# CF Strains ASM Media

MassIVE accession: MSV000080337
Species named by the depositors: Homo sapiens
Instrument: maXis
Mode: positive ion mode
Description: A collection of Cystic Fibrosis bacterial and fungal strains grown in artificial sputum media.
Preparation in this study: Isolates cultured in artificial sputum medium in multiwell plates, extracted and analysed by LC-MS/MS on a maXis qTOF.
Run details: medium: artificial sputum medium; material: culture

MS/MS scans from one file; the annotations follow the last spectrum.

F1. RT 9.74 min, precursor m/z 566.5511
109.1017 <0.187> C8H13+
183.0070 <0.223>
184.9538 <0.201>
264.2688 <0.598> C18H34N+
265.2700 <0.209>
282.2782 <1.000> C18H36NO+
311.2960 <0.336> C20H39O2+
311.3096 <0.248>
425.3976 <0.196> C27H53O3+ (C9H19N lost)
434.3578 <0.209>
F2. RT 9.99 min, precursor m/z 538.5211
93.0736 <0.077>
96.0815 <0.097> C6H10N+
252.2698 <0.076> C17H34N+
264.2683 <1.000> C18H34N+
264.3084 <0.096>
265.2727 <0.211>
282.2788 <0.722> C18H36NO+
283.2834 <0.200>
299.3038 <0.211>
522.5315 <0.089>
F3. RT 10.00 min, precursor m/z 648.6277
201.1182 <0.113>
264.1483 <0.113>
264.2678 <1.000> C18H34N+
265.2784 <0.307>
280.2695 <0.164>
282.2772 <0.293> C18H36NO+
283.2792 <0.131>
632.6323 <0.113>
645.4955 <0.473>
646.5026 <0.218>

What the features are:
F1 (566.5511): ceramide; Cer 18:1;O2/18:0; C36H71NO3; [M+H]+. Double-bond positions are not determined.
F2 (538.5211): Level 3: Cer 18:1;O2/16:0 | C34H67NO3 | [M+H]+. Double-bond positions are not determined.
F3 (648.6277): Cer 18:1;O2/24:1, C42H81NO3, [M+H]+; ceramide by its class-specific fragments. Double-bond positions are not determined.
